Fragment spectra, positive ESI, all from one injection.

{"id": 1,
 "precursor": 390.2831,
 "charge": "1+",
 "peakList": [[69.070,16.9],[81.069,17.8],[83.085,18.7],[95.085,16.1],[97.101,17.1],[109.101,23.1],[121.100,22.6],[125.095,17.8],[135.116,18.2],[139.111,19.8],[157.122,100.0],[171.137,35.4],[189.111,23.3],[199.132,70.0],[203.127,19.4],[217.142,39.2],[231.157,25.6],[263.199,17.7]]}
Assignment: Fragment formulas: 217.142 C11H21O4+, 199.132 C11H19O3+, 157.122 C9H17O2+. Likely formula C20H36O6 ([M+NH4]+, ion C20H40NO6+). RT = 9.9 min

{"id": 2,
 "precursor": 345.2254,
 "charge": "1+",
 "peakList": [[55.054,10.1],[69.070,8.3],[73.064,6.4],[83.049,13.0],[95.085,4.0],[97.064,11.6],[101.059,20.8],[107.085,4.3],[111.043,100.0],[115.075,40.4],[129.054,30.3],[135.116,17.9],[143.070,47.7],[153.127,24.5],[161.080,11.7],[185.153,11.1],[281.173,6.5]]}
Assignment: Peaks explained: 143.070 C7H11O3+, 129.054 C6H9O3+, 115.075 C6H11O2+, 111.043 C6H7O2+. Likely formula C18H32O6 ([M+H]+, ion C18H33O6+). Likely class: Fatty Acyls. RT = 10.0 min

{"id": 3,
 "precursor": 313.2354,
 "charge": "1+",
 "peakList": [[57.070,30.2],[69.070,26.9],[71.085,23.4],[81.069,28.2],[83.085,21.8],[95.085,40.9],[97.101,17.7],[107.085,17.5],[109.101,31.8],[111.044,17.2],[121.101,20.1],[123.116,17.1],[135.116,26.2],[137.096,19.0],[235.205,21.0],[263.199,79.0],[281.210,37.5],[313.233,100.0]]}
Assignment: Fragments: 281.210 C17H29O3+, 263.199 C17H27O2+, 109.101 C8H13+, 95.085 C7H11+. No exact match. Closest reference: Acaranoic acid, CCCCCCCCCCC1CC(C(=O)O)C(C)C(=O)O1 ([M+H]+ 299.2217), shifted by +14.0157 (+CH2). Likely C18H32O4, observed as [M+H]+. Treat the relationship as a lead only. RT = 10.0 min

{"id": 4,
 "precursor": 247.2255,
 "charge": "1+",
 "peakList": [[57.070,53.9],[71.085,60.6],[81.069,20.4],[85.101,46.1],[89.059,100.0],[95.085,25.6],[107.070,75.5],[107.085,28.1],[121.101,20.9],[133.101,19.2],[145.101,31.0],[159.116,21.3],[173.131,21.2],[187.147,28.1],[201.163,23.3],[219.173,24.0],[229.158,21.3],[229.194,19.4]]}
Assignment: Fragments: 107.085 C8H11+, 107.070 C4H11O3+, 95.085 C7H11+, 85.101 C6H13+, 71.085 C5H11+, 57.070 C4H9+. Likely formula C14H30O3 ([M+H]+, ion C14H31O3+). Likely class: Organooxygen compounds. RT = 10.0 min.
Chance of each structure for C14H30O3 [M+H]+: 0.41 2-(2-decoxyethoxy)ethanol, CCCCCCCCCCOCCOCCO; 0.59 not listed

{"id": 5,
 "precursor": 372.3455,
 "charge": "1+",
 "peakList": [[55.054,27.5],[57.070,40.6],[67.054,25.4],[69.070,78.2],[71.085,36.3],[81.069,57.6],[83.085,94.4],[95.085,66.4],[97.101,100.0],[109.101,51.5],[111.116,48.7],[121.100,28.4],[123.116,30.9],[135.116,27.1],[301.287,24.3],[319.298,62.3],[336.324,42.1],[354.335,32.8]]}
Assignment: Main product ions: 97.101 C7H13+, 83.085 C6H11+, 69.070 C5H9+. The ion is C22H46NO3+. RT = 10.0 min

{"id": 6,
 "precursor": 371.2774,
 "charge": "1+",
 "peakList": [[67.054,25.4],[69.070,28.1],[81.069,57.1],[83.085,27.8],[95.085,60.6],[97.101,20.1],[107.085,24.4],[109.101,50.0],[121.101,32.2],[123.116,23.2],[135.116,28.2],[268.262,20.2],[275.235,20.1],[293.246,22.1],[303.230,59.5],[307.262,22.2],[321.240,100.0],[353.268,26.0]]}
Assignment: Fragment formulas: 321.240 C20H33O3+, 95.085 C7H11+. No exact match. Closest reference: Isomuronic acid, CC(=O)CCCCCCCCCCCCCC1OC(=O)C(C)=C1C(=O)O ([M+H]+ 367.2479), shifted by +4.0313 (+H4). That gives C21H38O5 ([M+H]+). Treat the relationship as a lead only. RT = 10.0 min

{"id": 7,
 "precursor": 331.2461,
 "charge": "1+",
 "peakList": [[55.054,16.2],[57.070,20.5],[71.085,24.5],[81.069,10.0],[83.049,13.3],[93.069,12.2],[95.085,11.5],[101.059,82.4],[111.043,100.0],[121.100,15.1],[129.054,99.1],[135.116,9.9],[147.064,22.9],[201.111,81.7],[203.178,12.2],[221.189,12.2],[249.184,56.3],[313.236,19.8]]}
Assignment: Main product ions: 201.111 C10H17O4+, 129.054 C6H9O3+, 111.043 C6H7O2+, 101.059 C5H9O2+. Likely formula C18H34O5 ([M+H]+, ion C18H35O5+). RT = 10.1 min

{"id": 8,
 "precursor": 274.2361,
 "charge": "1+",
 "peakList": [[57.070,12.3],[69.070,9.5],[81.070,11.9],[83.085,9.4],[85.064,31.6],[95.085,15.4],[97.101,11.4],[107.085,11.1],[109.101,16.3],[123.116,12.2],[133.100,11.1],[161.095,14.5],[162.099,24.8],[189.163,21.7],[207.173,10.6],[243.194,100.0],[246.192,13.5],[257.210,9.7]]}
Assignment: Fragment formulas: 243.194 C14H27O3+, 189.163 C14H21+, 109.101 C8H13+, 85.064 C5H9O+. Likely formula C15H28O3 ([M+NH4]+, ion C15H32NO3+). RT = 10.1 min

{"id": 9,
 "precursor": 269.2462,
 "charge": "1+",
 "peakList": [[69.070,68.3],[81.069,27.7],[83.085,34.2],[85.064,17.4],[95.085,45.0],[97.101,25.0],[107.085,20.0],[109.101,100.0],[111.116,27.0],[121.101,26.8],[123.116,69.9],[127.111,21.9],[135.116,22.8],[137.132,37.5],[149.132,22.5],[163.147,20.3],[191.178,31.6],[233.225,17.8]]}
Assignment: Peaks explained: 123.116 C9H15+, 109.101 C8H13+, 95.085 C7H11+, 69.070 C5H9+. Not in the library, but it fragments like FA 18:1 offset by -14.0157 = -CH2. Ion C17H33O2+, neutral C17H32O2. Probably one CH2 fewer (demethylated form or lower homolog); the site is not known. The link is tentative. RT = 10.1 min

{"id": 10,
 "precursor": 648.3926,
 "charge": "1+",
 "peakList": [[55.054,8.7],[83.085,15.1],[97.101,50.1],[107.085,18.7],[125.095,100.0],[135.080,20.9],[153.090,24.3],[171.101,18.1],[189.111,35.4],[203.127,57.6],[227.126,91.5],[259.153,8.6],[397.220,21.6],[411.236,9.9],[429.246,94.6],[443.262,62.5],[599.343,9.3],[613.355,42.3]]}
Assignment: Peaks explained: 443.262 C23H39O8+, 429.246 C22H37O8+, 227.126 C12H19O4+, 203.127 C10H19O4+, 125.095 C8H13O+, 97.101 C7H13+. Likely formula C32H54O12 ([M+NH4]+, ion C32H58NO12+). RT = 10.1 min

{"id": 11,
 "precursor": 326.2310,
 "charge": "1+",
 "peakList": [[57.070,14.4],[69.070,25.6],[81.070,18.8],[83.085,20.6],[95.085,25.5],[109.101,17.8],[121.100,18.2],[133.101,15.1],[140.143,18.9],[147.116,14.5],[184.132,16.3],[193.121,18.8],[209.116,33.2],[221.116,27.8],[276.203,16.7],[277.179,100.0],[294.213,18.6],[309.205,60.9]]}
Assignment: Assigned ions: 309.205 C18H29O4+, 277.179 C17H25O3+, 209.116 C12H17O3+, 69.070 C5H9+. The ion is C18H32NO4+. RT = 10.1 min

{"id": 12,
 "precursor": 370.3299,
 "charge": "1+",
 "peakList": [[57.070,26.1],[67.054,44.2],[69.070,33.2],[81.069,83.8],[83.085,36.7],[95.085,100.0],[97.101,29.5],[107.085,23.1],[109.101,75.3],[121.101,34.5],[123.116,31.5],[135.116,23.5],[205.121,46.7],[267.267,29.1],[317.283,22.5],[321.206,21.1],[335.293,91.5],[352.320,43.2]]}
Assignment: Fragments: 335.293 C22H39O2+, 95.085 C7H11+. Likely formula C22H43NO3 ([M+H]+, ion C22H44NO3+). RT = 10.1 min

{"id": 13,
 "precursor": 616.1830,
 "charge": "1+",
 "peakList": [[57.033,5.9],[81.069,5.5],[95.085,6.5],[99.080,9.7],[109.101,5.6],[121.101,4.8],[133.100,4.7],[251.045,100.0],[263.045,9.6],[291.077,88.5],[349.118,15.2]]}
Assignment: Main product ions: 349.118 C18H22O5P+, 291.077 C15H16O4P+, 251.045 C12H12O4P+. Likely formula C30H32O9P2 ([M+NH4]+, ion C30H36NO9P2+). Likely class: Organic phosphoric acids and derivatives. RT = 10.2 min.
Chance of each structure for C30H32O9P2 [M+NH4]+: 0.11 CC(COP(=O)(Oc1ccccc1)Oc1ccccc1)OC(C)COP(=O)(Oc1ccccc1)Oc1ccccc1; 0.08 O=P(OCCCOCCCOP(=O)(Oc1ccccc1)Oc1ccccc1)(Oc1ccccc1)Oc1ccccc1 (in silico); 0.07 CC(COCC(C)OP(=O)(Oc1ccccc1)Oc1ccccc1)OP(=O)(Oc1ccccc1)Oc1ccccc1 (in silico); 0.74 not listed

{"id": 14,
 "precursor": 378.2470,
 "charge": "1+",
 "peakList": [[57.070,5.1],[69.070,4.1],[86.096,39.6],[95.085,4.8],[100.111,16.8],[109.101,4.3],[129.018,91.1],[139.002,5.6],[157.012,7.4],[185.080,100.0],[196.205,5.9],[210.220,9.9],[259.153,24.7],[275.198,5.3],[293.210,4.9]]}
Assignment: Fragments: 259.153 C13H23O5+, 185.080 C9H13O4+, 129.018 C5H5O4+. The ion is C18H36NO7+. RT = 10.2 min

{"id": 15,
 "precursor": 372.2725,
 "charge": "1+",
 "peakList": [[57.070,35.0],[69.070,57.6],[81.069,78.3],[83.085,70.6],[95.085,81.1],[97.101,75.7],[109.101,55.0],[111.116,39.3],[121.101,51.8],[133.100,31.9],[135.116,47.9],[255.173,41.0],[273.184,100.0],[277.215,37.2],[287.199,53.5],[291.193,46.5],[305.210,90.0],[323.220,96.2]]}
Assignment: Fragments: 323.220 C19H31O4+, 273.184 C18H25O2+. Likely formula C20H34O5 ([M+NH4]+, ion C20H38NO5+). RT = 10.2 min

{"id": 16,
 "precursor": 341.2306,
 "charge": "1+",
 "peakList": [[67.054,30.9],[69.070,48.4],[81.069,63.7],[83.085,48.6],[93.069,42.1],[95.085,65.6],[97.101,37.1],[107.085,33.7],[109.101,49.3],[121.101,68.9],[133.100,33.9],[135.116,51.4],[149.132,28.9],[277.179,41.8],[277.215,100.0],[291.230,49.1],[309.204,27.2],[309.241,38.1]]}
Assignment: Assigned ions: 277.215 C18H29O2+, 121.101 C9H13+, 95.085 C7H11+. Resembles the [M+H]+ spectrum of Neodihydroprotolichesterinic acid (CC1C(=O)OC(CCCCCCCCCC(C)(C)C)C1C(=O)O, m/z 327.2530); the precursor differs by +O -H2. So [M+H]+ of C19H32O5. The link is tentative. RT = 10.2 min

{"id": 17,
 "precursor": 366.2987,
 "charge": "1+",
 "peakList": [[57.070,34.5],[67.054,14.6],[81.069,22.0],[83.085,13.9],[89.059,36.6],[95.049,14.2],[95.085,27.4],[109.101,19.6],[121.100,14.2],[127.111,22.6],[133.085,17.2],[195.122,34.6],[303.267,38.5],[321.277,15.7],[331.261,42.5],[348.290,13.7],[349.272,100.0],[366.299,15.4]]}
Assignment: Fragments: 349.272 C22H37O3+, 331.261 C22H35O2+, 303.267 C21H35O+, 57.070 C4H9+. The ion is C22H40NO3+. RT = 10.2 min

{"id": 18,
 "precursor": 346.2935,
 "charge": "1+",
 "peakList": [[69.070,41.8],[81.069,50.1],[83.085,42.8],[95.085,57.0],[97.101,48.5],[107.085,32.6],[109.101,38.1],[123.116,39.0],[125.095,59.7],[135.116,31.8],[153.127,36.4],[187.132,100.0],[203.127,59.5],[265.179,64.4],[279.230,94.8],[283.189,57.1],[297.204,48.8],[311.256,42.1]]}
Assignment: Peaks explained: 279.230 C18H31O2+, 187.132 C10H19O3+. Likely formula C19H36O4 ([M+NH4]+, ion C19H40NO4+). Likely class: Fatty Acyls. RT = 10.3 min

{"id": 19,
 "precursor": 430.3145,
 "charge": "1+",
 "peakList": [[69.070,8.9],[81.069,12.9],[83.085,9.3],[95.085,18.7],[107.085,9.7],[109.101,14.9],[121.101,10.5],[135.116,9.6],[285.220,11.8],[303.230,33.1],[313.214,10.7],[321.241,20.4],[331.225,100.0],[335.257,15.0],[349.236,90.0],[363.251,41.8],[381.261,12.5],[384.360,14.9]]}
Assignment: Peaks explained: 363.251 C22H35O4+, 349.236 C21H33O4+, 331.225 C21H31O3+, 321.241 C20H33O3+, 303.230 C20H31O2+, 95.085 C7H11+. Likely formula C23H40O6 ([M+NH4]+, ion C23H44NO6+). RT = 10.3 min

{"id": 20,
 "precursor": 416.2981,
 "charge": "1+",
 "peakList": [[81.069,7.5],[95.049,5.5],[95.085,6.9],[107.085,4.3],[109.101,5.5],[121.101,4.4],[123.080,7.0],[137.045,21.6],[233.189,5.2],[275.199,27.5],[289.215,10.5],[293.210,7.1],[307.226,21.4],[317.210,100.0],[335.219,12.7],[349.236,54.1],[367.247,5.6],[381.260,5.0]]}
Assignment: Fragments: 349.236 C21H33O4+, 317.210 C20H29O3+, 307.226 C19H31O3+. Likely formula C22H38O6 ([M+NH4]+, ion C22H42NO6+). RT = 10.3 min

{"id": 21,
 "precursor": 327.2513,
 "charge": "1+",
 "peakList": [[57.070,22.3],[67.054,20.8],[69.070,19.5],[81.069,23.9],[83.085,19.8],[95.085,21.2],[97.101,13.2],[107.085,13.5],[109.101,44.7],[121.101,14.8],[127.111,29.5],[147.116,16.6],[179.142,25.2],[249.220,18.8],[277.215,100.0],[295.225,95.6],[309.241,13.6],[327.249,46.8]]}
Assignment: Fragments: 295.225 C18H31O3+, 277.215 C18H29O2+. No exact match. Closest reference: FA 18:1;O methyl ester ([M+H-H2O]+ 295.2632), shifted by +31.9898 (+O2). Ion formula C19H35O4+. The link is tentative. RT = 10.3 min

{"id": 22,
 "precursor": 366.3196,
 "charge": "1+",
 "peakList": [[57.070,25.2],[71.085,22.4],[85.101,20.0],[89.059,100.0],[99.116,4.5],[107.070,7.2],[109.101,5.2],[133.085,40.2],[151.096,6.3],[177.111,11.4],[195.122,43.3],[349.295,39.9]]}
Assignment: Fragments: 195.122 C8H19O5+, 151.096 C6H15O4+, 107.070 C4H11O3+, 85.101 C6H13+, 71.085 C5H11+, 57.070 C4H9+. Likely formula C19H40O5 ([M+NH4]+, ion C19H44NO5+). Likely class: Organooxygen compounds. RT = 10.4 min.
Chance of each structure for C19H40O5 [M+NH4]+: 0.50 2-[2-[2-(2-undecoxyethoxy)ethoxy]ethoxy]ethanol, CCCCCCCCCCCOCCOCCOCCOCCO; 0.04 2-[2-[2-[2-(9-methyldecoxy)ethoxy]ethoxy]ethoxy]ethanol, CC(C)CCCCCCCCOCCOCCOCCOCCO; 0.46 not listed

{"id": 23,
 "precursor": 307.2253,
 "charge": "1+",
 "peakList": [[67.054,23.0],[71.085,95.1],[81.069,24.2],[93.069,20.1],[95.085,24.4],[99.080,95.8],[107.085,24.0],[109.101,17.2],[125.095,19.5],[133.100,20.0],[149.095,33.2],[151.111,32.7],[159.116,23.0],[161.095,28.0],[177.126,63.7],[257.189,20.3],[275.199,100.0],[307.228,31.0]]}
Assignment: Peaks explained: 177.126 C12H17O+, 99.080 C6H11O+, 71.085 C5H11+. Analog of FA 18:3;O; mass difference +12.0000, +C. Formula C19H30O3, [M+H]+. The scaffold is a hypothesis. Co-elutes with scan 20, which gives this ion as a fragment: possibly formed in the source. RT = 10.4 min

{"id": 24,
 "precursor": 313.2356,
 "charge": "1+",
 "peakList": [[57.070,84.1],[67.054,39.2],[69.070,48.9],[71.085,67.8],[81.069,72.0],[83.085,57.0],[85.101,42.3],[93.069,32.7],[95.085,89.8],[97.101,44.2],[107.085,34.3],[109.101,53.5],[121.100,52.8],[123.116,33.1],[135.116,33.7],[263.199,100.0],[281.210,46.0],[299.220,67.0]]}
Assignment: Fragment formulas: 95.085 C7H11+, 81.069 C6H9+, 71.085 C5H11+, 57.070 C4H9+. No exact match. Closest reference: MG 16:1 ([M+H]+ 329.2686), shifted by -16.0313 (-CH4). Likely C18H32O4, observed as [M+H]+. The scaffold is a hypothesis. RT = 10.4 min

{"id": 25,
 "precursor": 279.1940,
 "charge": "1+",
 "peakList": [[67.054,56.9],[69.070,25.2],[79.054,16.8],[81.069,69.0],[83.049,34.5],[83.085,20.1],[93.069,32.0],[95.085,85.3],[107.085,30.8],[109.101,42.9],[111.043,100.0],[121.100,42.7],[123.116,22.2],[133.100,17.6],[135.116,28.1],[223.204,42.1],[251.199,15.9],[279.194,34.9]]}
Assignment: Fragment formulas: 111.043 C6H7O2+, 95.085 C7H11+, 81.069 C6H9+. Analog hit: FA 18:4 | [M+H]+ | delta +1.9793 | +O -CH2. Formula C17H26O3, [M+H]+. The formula is firmer than the structure. RT = 10.4 min

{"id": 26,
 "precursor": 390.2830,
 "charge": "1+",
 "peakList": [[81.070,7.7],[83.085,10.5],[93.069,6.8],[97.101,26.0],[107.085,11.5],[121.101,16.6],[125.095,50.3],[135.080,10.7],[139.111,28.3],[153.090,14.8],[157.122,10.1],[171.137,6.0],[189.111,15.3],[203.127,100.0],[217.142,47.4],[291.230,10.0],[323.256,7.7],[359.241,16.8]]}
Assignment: Assigned ions: 217.142 C11H21O4+, 203.127 C10H19O4+, 125.095 C8H13O+. Likely formula C20H36O6 ([M+NH4]+, ion C20H40NO6+). Likely class: Fatty Acyls. RT = 10.4 min

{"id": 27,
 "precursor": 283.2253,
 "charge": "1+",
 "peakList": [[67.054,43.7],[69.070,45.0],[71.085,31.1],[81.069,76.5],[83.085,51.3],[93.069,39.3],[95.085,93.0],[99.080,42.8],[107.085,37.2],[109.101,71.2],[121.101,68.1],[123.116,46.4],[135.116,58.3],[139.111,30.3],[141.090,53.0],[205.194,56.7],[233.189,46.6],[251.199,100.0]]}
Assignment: Fragment formulas: 109.101 C8H13+, 95.085 C7H11+, 81.069 C6H9+. Level 3: related to FA 18:3;O, with -C (-12.0000 Da). Ion C17H31O3+, neutral C17H30O3. The scaffold is a hypothesis. RT = 10.4 min

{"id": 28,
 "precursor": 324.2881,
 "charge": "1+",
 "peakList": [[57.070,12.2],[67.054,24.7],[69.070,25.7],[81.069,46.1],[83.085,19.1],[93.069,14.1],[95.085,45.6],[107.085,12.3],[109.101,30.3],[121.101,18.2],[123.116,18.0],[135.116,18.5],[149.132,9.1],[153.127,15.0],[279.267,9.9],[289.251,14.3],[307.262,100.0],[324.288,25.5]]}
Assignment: Main product ions: 307.262 C20H35O2+, 81.069 C6H9+. The ion is C20H38NO2+. RT = 10.4 min

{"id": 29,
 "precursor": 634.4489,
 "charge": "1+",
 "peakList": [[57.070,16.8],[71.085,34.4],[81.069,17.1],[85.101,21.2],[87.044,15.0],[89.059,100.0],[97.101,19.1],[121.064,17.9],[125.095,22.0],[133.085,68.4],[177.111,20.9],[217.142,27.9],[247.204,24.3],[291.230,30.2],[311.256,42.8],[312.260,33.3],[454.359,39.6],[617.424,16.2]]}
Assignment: Assigned ions: 291.230 C19H31O2+, 133.085 C6H13O3+, 89.059 C4H9O2+, 71.085 C5H11+. [M+NH4]+ of C33H60O10. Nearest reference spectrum Nonoxynol-9, CCCCCCCCCc1ccc(OCCOCCOCCOCCOCCOCCOCCOCCOCCO)cc1; the fit is partial, so an isomer is as likely. RT = 10.4 min

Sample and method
Source given for the study: environmental samples
Preparation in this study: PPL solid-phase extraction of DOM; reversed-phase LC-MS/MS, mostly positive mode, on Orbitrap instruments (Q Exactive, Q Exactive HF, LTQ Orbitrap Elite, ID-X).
Extract: PPL solid-phase extraction
Material: algae extract 45% in marine DOM
Method: laboratory 30
Data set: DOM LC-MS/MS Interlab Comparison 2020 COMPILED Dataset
